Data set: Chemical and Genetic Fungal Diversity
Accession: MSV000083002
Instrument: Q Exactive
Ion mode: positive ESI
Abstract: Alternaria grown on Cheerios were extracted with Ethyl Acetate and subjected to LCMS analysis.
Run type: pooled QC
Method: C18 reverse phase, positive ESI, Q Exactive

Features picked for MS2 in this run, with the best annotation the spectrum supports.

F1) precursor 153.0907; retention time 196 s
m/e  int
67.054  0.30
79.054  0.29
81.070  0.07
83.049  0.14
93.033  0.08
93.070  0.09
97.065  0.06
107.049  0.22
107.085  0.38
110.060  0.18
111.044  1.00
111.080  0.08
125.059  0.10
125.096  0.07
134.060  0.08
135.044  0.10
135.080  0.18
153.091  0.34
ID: The ion is C9H13O2+. Confidence 1.00.
Peak assignments: 67.054 C5H7+ (loss of C4H6O2); 79.054 C6H7+ (loss of C3H6O2); 81.070 C6H9+ (loss of C3H4O2); 83.049 C5H7O+ (loss of C4H6O); 93.033 C6H5O+ (loss of C3H8O); 93.070 C7H9+ (loss of C2H4O2); 97.065 C6H9O+ (loss of C3H4O); 107.049 C7H7O+ (loss of C2H6O); 107.085 C8H11+ (loss of CH2O2); 111.044 C6H7O2+ (loss of C3H6); 111.080 C7H11O+ (loss of C2H2O); 125.059 C7H9O2+ (loss of C2H4); 125.096 C8H13O+ (loss of CO); 135.080 C9H11O+ (loss of H2O); 153.091 C9H13O2+ (precursor)

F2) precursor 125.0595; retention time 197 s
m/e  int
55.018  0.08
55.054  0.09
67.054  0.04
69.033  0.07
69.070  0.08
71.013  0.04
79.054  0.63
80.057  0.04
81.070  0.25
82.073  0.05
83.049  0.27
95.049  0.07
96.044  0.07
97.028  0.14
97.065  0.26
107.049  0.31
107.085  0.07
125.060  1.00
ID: The ion is C7H9O2+. Confidence 1.00.
Peak assignments: 55.018 C3H3O+ (loss of C4H6O); 55.054 C4H7+ (loss of C3H2O2); 67.054 C5H7+ (loss of C2H2O2); 69.033 C4H5O+ (loss of C3H4O); 69.070 C5H9+ (loss of C2O2); 71.013 C3H3O2+ (loss of C4H6); 79.054 C6H7+ (loss of CH2O2); 81.070 C6H9+ (loss of CO2); 83.049 C5H7O+ (loss of C2H2O); 95.049 C6H7O+ (loss of CH2O); 97.028 C5H5O2+ (loss of C2H4); 97.065 C6H9O+ (loss of CO); 107.049 C7H7O+ (loss of H2O); 125.060 C7H9O2+ (precursor)

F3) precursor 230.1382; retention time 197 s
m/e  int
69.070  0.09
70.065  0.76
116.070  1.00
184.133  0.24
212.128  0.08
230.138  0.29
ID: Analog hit: 3-hydroxydecanoyl proline | CCCCCCCC(O)CC(=O)N1CCCC1C(=O)O | [M+H]+ | delta -56.0626 | -C4H8. (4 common, 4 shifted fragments) That gives C11H19NO4 ([M+H]+). Reads as C4H8 fewer (shorter chain). Treat the relationship as a lead only.
Peak assignments: 69.070 C5H9+ (loss of C6H11NO4); 70.065 C4H8N+ (loss of C7H12O4); 116.070 C5H10NO2+ (loss of C6H10O2); 184.133 C10H18NO2+ (loss of CH2O2); 212.128 C11H18NO3+ (loss of H2O); 230.138 C11H20NO4+ (precursor)

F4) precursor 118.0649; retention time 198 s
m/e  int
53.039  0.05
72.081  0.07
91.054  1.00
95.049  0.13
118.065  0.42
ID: The ion is C8H8N+. Confidence 1.00.
Peak assignments: 53.039 C4H5+ (loss of C4H3N); 91.054 C7H7+ (loss of HCN); 118.065 C8H8N+ (precursor)

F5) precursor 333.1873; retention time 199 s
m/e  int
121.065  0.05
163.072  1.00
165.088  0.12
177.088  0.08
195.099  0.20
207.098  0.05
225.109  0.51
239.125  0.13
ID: Likely formula C12H24N6O5 ([M+H]+, ion C12H25N6O5+). Confidence 0.98.
Peak assignments: 121.065 C8H9O+; 163.072 C6H7N6+ (loss of C6H18O5); 165.088 C6H9N6+ (loss of C6H16O5); 177.088 C7H9N6+ (loss of C5H16O5); 239.125 C9H15N6O2+ (loss of C3H10O3)
Chance of each structure for C12H24N6O5 [M+H]+: COCN(COC)c1nc(NCO)nc(N(COC)COC)n1 (0.47); COCNc1nc(N(CO)COC)nc(N(COC)COC)n1 (0.30); something else (0.23)

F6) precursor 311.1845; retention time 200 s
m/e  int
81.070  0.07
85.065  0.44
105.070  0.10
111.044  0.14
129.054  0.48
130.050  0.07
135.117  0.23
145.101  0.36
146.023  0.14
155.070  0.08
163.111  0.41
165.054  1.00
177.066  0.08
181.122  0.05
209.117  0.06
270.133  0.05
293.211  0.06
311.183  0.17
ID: Ion formula probably C17H27O5+. Confidence 0.81.
Peak assignments: 81.070 C6H9+; 85.065 C5H9O+; 105.070 C8H9+; 111.044 C6H7O2+; 129.054 C6H9O3+ (loss of C11H18O2); 135.117 C10H15+ (loss of C7H12O5); 145.101 C11H13+ (loss of C6H14O5); 155.070 C8H11O3+ (loss of C9H16O2); 163.111 C11H15O+ (loss of C6H12O4); 165.054 C9H9O3+ (loss of C8H18O2); 181.122 C11H17O2+ (loss of C6H10O3); 209.117 C12H17O3+ (loss of C5H10O2); 311.183 C17H27O5+ (precursor)

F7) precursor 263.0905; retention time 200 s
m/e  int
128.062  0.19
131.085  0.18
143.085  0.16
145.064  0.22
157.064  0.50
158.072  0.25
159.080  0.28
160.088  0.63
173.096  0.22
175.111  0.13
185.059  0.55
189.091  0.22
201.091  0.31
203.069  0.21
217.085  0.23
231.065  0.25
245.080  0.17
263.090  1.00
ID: The ion is C14H15O5+. Confidence 0.99.
Peak assignments: 128.062 C10H8+•; 131.085 C10H11+ (loss of C4H4O5); 143.085 C11H11+ (loss of C3H4O5); 145.064 C10H9O+ (loss of C4H6O4); 157.064 C11H9O+ (loss of C3H6O4); 158.072 C11H10O+•; 159.080 C11H11O+ (loss of C3H4O4); 160.088 C11H12O+•; 173.096 C12H13O+ (loss of C2H2O4); 175.111 C12H15O+ (loss of C2O4); 185.059 C12H9O2+ (loss of C2H6O3); 189.091 C12H13O2+ (loss of C2H2O3); 201.091 C13H13O2+ (loss of CH2O3); 203.069 C12H11O3+ (loss of C2H4O2); 217.085 C13H13O3+ (loss of CH2O2); 231.065 C13H11O4+ (loss of CH4O); 245.080 C14H13O4+ (loss of H2O); 263.090 C14H15O5+ (precursor)
Chance of each structure for C14H14O5 [M+H]+: COc1cc(C)c2c(c1)C1OC(=O)CC1(C)OC2=O (0.06); COC(=O)C12CC(=O)OC1c1cc(OC)ccc1C2 (0.05); CC=C1C(=O)OC23C=CC4C(OC)=COC(OC12)C43 (in silico) (0.05); COC(=O)C1=CC2C=C(C)C1C1(CCC(=O)O1)C2=O (0.03); something else (0.81)

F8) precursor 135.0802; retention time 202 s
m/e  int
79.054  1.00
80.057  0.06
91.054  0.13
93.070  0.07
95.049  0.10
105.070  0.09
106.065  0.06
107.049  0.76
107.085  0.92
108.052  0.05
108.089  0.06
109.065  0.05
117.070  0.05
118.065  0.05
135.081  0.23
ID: The ion is C9H11O+. Confidence 1.00.
Peak assignments: 79.054 C6H7+ (loss of C3H4O); 91.054 C7H7+ (loss of C2H4O); 93.070 C7H9+ (loss of C2H2O); 95.049 C6H7O+ (loss of C3H4); 105.070 C8H9+ (loss of CH2O); 107.049 C7H7O+ (loss of C2H4); 107.085 C8H11+ (loss of CO); 109.065 C7H9O+ (loss of C2H2); 117.070 C9H9+ (loss of H2O); 135.081 C9H11O+ (precursor)

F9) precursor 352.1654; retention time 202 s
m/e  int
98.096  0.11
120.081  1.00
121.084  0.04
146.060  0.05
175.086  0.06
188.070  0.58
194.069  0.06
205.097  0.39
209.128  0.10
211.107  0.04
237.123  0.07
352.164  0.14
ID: C20H21N3O3, [M+H]+: H-phe-trp-oh or an isomer (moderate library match). NC(Cc1ccccc1)C(=O)NC(Cc1c[nH]c2ccccc12)C(=O)O. (Organic acids and derivatives > Carboxylic acids and derivatives).
Peak assignments: 120.081 C8H10N+; 146.060 C9H8NO+; 175.086 C10H11N2O+ (loss of C10H11NO2); 188.070 C11H10NO2+ (loss of C9H12N2O); 205.097 C11H13N2O2+ (loss of C9H9NO); 352.164 C20H22N3O3+ (precursor)

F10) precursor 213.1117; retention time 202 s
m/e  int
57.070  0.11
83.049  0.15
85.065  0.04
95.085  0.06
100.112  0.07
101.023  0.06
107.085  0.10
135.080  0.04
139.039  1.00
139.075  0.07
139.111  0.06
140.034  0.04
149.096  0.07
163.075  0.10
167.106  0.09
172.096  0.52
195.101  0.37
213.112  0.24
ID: Likely formula C11H16O4 ([M+H]+, ion C11H17O4+). Confidence 1.00.
Peak assignments: 57.070 C4H9+ (loss of C7H8O4); 83.049 C5H7O+ (loss of C6H10O3); 85.065 C5H9O+ (loss of C6H8O3); 95.085 C7H11+ (loss of C4H6O4); 101.023 C4H5O3+ (loss of C7H12O); 107.085 C8H11+ (loss of C3H6O4); 135.080 C9H11O+ (loss of C2H6O3); 139.039 C7H7O3+ (loss of C4H10O); 139.075 C8H11O2+ (loss of C3H6O2); 139.111 C9H15O+ (loss of C2H2O3); 149.096 C10H13O+ (loss of CH2O2 + H2O); 163.075 C10H11O2+ (loss of CH6O2); 167.106 C10H15O2+ (loss of CH2O2); 195.101 C11H15O3+ (loss of H2O); 213.112 C11H17O4+ (precursor)

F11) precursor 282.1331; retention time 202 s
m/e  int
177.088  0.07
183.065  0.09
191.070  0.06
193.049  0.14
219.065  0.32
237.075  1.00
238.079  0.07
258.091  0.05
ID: Likely formula C14H16O5 ([M+NH4]+, ion C14H20NO5+). Confidence 0.96.
Peak assignments: 183.065 C9H11O4+ (loss of C5H9NO); 191.070 C11H11O3+ (loss of C3H9NO2); 193.049 C10H9O4+ (loss of C4H11NO); 219.065 C12H11O4+ (loss of C2H9NO); 237.075 C12H13O5+ (loss of C2H7N)

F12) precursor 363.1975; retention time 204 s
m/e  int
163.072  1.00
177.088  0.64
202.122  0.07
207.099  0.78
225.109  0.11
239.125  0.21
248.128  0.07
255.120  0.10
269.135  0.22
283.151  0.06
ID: Likely formula C13H26N6O6 ([M+H]+, ion C13H27N6O6+). Likely class: Organonitrogen compounds. Confidence 0.93.
Peak assignments: 163.072 C6H7N6+; 177.088 C7H9N6+ (loss of C6H18O6); 269.135 C10H17N6O3+ (loss of C3H10O3); 283.151 C11H19N6O3+ (loss of C2H8O3)
Chance of each structure for C13H26N6O6 [M+H]+: COCN(CO)c1nc(N(CO)COC)nc(N(COC)COC)n1 (0.46); COCN(COC)c1nc(N(CO)CO)nc(N(COC)COC)n1 (0.23); something else (0.31)

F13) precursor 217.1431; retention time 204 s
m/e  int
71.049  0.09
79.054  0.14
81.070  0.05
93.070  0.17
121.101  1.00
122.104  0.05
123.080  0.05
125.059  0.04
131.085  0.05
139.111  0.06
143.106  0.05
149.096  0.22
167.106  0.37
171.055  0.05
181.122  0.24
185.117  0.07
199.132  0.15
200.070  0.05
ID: Likely formula C11H20O4 ([M+H]+, ion C11H21O4+). Confidence 0.96.
Peak assignments: 71.049 C4H7O+ (loss of C7H14O3); 79.054 C6H7+ (loss of C5H14O4); 81.070 C6H9+ (loss of C5H12O4); 93.070 C7H9+ (loss of C4H12O4); 121.101 C9H13+ (loss of C2H8O4); 123.080 C8H11O+ (loss of C3H10O3); 131.085 C10H11+ (loss of CH10O4); 139.111 C9H15O+ (loss of C2H6O3); 143.106 C8H15O2+ (loss of C3H6O2); 149.096 C10H13O+ (loss of CH8O3); 167.106 C10H15O2+ (loss of CH6O2); 181.122 C11H17O2+ (loss of 2 H2O); 185.117 C10H17O3+ (loss of CH4O); 199.132 C11H19O3+ (loss of H2O)

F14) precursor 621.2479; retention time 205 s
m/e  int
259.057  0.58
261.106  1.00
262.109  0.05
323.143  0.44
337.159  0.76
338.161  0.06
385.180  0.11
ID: No confident match or formula.

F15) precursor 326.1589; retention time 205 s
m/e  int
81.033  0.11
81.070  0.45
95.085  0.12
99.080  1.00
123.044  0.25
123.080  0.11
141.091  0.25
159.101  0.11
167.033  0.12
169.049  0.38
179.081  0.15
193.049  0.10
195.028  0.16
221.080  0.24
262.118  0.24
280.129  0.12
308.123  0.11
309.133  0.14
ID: The ion is C16H24NO6+. Confidence 1.00.
Peak assignments: 81.033 C5H5O+; 81.070 C6H9+; 95.085 C7H11+; 99.080 C6H11O+; 123.044 C7H7O2+; 123.080 C8H11O+; 141.091 C8H13O2+ (loss of C8H11NO4); 159.101 C8H15O3+ (loss of C8H9NO3); 167.033 C8H7O4+ (loss of C8H17NO2); 169.049 C8H9O4+ (loss of C8H15NO2); 193.049 C10H9O4+ (loss of C6H15NO2); 195.028 C9H7O5+ (loss of C7H17NO); 221.080 C12H13O4+ (loss of C4H11NO2); 280.129 C15H20O5+•; 309.133 C16H21O6+ (loss of NH3)

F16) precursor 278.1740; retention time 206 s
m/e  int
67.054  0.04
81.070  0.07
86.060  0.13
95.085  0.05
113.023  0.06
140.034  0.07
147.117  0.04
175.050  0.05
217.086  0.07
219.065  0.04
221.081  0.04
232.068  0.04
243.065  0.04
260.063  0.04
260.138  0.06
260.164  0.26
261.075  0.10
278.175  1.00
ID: The ion is C16H24NO3+. Confidence 0.99.
Peak assignments: 67.054 C5H7+; 81.070 C6H9+ (loss of C10H15NO3); 86.060 C4H8NO+ (loss of C12H16O2); 95.085 C7H11+ (loss of C9H13NO3); 113.023 C5H5O3+ (loss of C11H19N); 140.034 C6H6NO3+ (loss of C10H18); 147.117 C11H15+ (loss of C5H9NO3); 260.164 C16H22NO2+ (loss of H2O); 278.175 C16H24NO3+ (precursor)

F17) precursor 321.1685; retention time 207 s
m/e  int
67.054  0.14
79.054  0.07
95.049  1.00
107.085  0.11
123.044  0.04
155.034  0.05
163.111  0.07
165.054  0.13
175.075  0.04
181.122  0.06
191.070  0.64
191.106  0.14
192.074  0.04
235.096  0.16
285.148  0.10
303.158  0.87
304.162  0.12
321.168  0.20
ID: Likely formula C18H24O5 ([M+H]+, ion C18H25O5+). Confidence 0.92.
Peak assignments: 67.054 C5H7+; 79.054 C6H7+; 95.049 C6H7O+; 107.085 C8H11+; 123.044 C7H7O2+ (loss of C11H18O3); 155.034 C7H7O4+ (loss of C11H18O); 163.111 C11H15O+ (loss of C7H10O4); 165.054 C9H9O3+ (loss of C9H16O2); 175.075 C11H11O2+ (loss of C7H14O3); 181.122 C11H17O2+ (loss of C7H8O3); 191.070 C11H11O3+ (loss of C7H14O2); 191.106 C12H15O2+ (loss of C6H10O3); 235.096 C13H15O4+ (loss of C5H10O); 285.148 C18H21O3+ (loss of 2 H2O); 303.158 C18H23O4+ (loss of H2O); 321.168 C18H25O5+ (precursor)

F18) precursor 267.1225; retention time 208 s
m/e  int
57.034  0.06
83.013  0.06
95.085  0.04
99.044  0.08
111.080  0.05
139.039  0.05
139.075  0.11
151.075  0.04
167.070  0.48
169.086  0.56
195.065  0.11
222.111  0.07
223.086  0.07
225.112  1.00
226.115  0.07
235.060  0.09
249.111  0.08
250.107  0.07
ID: The ion is C14H19O5+. Confidence 1.00.
Peak assignments: 57.034 C3H5O+; 83.013 C4H3O2+ (loss of C10H16O3); 95.085 C7H11+ (loss of C7H8O5); 99.044 C5H7O2+ (loss of C9H12O3); 111.080 C7H11O+ (loss of C7H8O4); 139.039 C7H7O3+ (loss of C7H12O2); 139.075 C8H11O2+ (loss of C6H8O3); 151.075 C9H11O2+ (loss of C5H8O3); 167.070 C9H11O3+ (loss of C5H8O2); 169.086 C9H13O3+ (loss of C5H6O2); 195.065 C10H11O4+ (loss of C4H8O); 225.112 C12H17O4+ (loss of C2H2O); 249.111 C14H17O4+ (loss of H2O)

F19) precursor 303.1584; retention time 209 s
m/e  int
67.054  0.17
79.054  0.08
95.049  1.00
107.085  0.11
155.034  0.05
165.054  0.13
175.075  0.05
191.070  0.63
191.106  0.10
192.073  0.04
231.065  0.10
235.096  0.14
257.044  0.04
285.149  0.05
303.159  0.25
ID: The ion is C18H23O4+. Confidence 1.00. May be an in-source fragment of F17.
Peak assignments: 67.054 C5H7+; 79.054 C6H7+; 95.049 C6H7O+; 107.085 C8H11+ (loss of C10H12O4); 155.034 C7H7O4+ (loss of C11H16); 165.054 C9H9O3+ (loss of C9H14O); 175.075 C11H11O2+ (loss of C7H12O2); 191.070 C11H11O3+ (loss of C7H12O); 191.106 C12H15O2+ (loss of C6H8O2); 231.065 C13H11O4+ (loss of C5H12); 235.096 C13H15O4+ (loss of C5H8); 285.149 C18H21O3+ (loss of H2O); 303.159 C18H23O4+ (precursor)

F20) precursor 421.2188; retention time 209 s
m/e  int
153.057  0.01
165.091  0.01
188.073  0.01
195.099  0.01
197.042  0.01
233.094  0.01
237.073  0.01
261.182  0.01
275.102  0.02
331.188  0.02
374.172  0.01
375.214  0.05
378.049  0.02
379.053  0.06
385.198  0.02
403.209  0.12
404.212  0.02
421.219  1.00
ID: Likely formula C21H34O7 ([M+Na]+, ion C21H34NaO7+). Confidence 0.98.
Peak assignments: 165.091 C10H13O2+; 195.099 C9H16NaO3+; 197.042 C7H10NaO5+; 237.073 C10H14NaO5+ (loss of C11H20O2); 261.182 C15H26NaO2+ (loss of C6H8O5); 331.188 C18H28NaO4+ (loss of C3H6O3); 375.214 C20H32NaO5+ (loss of CH2O2); 403.209 C21H32NaO6+ (loss of H2O); 421.219 C21H34NaO7+ (precursor)

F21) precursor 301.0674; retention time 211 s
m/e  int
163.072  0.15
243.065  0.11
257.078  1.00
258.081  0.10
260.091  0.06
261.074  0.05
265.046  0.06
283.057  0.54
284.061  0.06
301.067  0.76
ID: Likely formula C14H14O6 ([M+Na]+, ion C14H14NaO6+). Confidence 0.97.
Peak assignments: 243.065 C14H11O4+ (loss of H3NaO2); 257.078 C13H14NaO4+ (loss of CO2); 261.074 C14H13O5+ (loss of HNaO); 283.057 C14H12NaO5+ (loss of H2O); 301.067 C14H14NaO6+ (precursor)
Chance of each structure for C14H14O6 [M+Na]+: Alternarienonic acid, COc1cc(O)c(C(=O)O)c(C2=C(C)CC(O)C2=O)c1 (0.12); COc1cc(O)c2c(c1)C(C(=O)O)=C(C)CC(O)C2=O (0.03); something else (0.85)

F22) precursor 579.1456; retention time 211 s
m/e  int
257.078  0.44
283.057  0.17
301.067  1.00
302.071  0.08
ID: The ion is C28H28NaO12+. Confidence 0.97.
Peak assignments: 257.078 C13H14NaO4+; 283.057 C14H12NaO5+; 301.067 C14H14NaO6+

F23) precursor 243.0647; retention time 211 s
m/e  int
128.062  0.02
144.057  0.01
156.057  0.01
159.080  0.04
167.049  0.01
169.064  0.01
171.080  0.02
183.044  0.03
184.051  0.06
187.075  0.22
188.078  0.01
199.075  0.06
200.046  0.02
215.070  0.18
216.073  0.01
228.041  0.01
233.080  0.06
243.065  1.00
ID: The ion is C14H11O4+. Possibly formed in the source. Confidence 1.00.
Peak assignments: 159.080 C11H11O+ (loss of C3O3); 167.049 C12H7O+ (loss of C2H4O3); 169.064 C12H9O+ (loss of C2H2O3); 171.080 C12H11O+ (loss of C2O3); 183.044 C12H7O2+ (loss of C2H4O2); 184.051 C12H8O2+•; 187.075 C12H11O2+ (loss of C2O2); 199.075 C13H11O2+ (loss of CO2); 215.070 C13H11O3+ (loss of CO); 243.065 C14H11O4+ (precursor)

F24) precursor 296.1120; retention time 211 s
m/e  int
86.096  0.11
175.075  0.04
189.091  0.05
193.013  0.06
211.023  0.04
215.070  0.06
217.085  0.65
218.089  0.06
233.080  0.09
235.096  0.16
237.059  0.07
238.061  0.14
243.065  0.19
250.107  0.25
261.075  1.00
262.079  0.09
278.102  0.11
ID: The ion is C14H18NO6+. Confidence 1.00.
Peak assignments: 175.075 C11H11O2+ (loss of C3H7NO4); 189.091 C12H13O2+ (loss of C2H5NO4); 193.013 C9H5O5+ (loss of C5H13NO); 211.023 C9H7O6+ (loss of C5H11N); 215.070 C13H11O3+ (loss of CH7NO3); 217.085 C13H13O3+ (loss of CH5NO3); 233.080 C13H13O4+ (loss of CH5NO2); 235.096 C13H15O4+ (loss of CH3NO2); 243.065 C14H11O4+ (loss of 2 H2O + NH3); 250.107 C13H16NO4+ (loss of CH2O2); 261.075 C14H13O5+ (loss of H2O + NH3); 278.102 C14H16NO5+ (loss of H2O)

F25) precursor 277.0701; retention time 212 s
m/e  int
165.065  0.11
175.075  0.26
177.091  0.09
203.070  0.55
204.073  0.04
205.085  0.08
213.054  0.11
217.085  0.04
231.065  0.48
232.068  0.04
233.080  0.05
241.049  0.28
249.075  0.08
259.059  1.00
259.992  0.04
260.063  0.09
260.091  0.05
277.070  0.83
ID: Likely formula C14H12O6 ([M+H]+, ion C14H13O6+). Confidence 0.87.
Peak assignments: 175.075 C11H11O2+ (loss of C3H2O4); 177.091 C11H13O2+ (loss of C3O4); 203.070 C12H11O3+ (loss of C2H2O3); 205.085 C12H13O3+ (loss of C2O3); 213.054 C13H9O3+ (loss of CH2O2 + H2O); 231.065 C13H11O4+ (loss of CH2O2); 233.080 C13H13O4+ (loss of CO2); 241.049 C14H9O4+ (loss of 2 H2O); 249.075 C13H13O5+ (loss of CO); 259.059 C14H11O5+ (loss of H2O); 277.070 C14H13O6+ (precursor)

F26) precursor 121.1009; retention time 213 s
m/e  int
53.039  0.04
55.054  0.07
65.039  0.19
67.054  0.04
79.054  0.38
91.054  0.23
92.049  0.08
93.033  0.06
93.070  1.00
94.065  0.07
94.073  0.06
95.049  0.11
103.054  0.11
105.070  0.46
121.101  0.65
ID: The ion is C9H13+. Confidence 0.96.
Peak assignments: 53.039 C4H5+ (loss of C5H8); 55.054 C4H7+ (loss of C5H6); 65.039 C5H5+ (loss of C4H8); 67.054 C5H7+ (loss of C4H6); 79.054 C6H7+ (loss of C3H6); 91.054 C7H7+ (loss of C2H6); 93.070 C7H9+ (loss of C2H4); 105.070 C8H9+ (loss of CH4); 121.101 C9H13+ (precursor)

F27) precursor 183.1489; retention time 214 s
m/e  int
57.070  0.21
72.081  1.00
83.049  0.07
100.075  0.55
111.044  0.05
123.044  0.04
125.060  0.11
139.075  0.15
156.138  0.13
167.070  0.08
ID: The ion is C10H19N2O+. Confidence 1.00.
Peak assignments: 57.070 C4H9+ (loss of C6H10N2O); 72.081 C4H10N+ (loss of C6H9NO); 83.049 C5H7O+ (loss of C5H12N2); 100.075 C5H10NO+ (loss of C5H9N); 156.138 C9H18NO+ (loss of HCN)

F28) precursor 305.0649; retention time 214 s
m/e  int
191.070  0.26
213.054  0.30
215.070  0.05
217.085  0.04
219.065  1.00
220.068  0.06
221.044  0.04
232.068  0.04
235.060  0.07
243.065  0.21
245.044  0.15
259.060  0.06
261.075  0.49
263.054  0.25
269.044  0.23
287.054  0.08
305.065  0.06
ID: The ion is C15H13O7+. Confidence 1.00.
Peak assignments: 191.070 C11H11O3+ (loss of C4H2O4); 213.054 C13H9O3+ (loss of C2H4O4); 215.070 C13H11O3+ (loss of C2H2O4); 217.085 C13H13O3+ (loss of C2O4); 219.065 C12H11O4+ (loss of C3H2O3); 221.044 C11H9O5+ (loss of C4H4O2); 235.060 C12H11O5+ (loss of C3H2O2); 243.065 C14H11O4+ (loss of CH2O3); 245.044 C13H9O5+ (loss of C2H4O2); 259.060 C14H11O5+ (loss of CH2O2); 261.075 C14H13O5+ (loss of CO2); 263.054 C13H11O6+ (loss of C2H2O); 269.044 C15H9O5+ (loss of 2 H2O); 287.054 C15H11O6+ (loss of H2O); 305.065 C15H13O7+ (precursor)

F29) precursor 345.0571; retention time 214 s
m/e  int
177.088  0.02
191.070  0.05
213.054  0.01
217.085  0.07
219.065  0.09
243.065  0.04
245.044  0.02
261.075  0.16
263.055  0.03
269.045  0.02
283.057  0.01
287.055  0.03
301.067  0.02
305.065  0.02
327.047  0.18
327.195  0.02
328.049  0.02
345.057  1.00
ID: Likely formula C15H14O8 ([M+Na]+, ion C15H14NaO8+). Confidence 0.73.
Peak assignments: 191.070 C11H11O3+ (loss of C4H3NaO5); 213.054 C13H9O3+ (loss of C2H5NaO5); 217.085 C13H13O3+ (loss of C2HNaO5); 219.065 C12H11O4+ (loss of C3H3NaO4); 243.065 C14H11O4+ (loss of CH3NaO4); 245.044 C13H9O5+ (loss of C2H5NaO3); 261.075 C14H13O5+ (loss of CHNaO3); 263.055 C13H11O6+ (loss of C2H3NaO2); 269.045 C15H9O5+ (loss of H5NaO3); 283.057 C14H12NaO5+ (loss of CH2O3); 287.055 C15H11O6+ (loss of H3NaO2); 301.067 C14H14NaO6+ (loss of CO2); 305.065 C15H13O7+ (loss of HNaO); 327.047 C15H12NaO7+ (loss of H2O); 345.057 C15H14NaO8+ (precursor)
Chance of each structure for C15H14O8 [M+Na]+: COc1cc(O)c(C(=O)O)c(C2=CC(=O)OC2(C)CC(=O)O)c1 (0.27); Altenuic acid IV, COc1cc(O)c(C(=O)O)c(C(=CC(=O)O)C(C)=CC(=O)O)c1 (0.12); COc1cc(O)c2c(c1)C(=CC(=O)O)C(C)(CC(=O)O)OC2=O (0.03); something else (0.58)
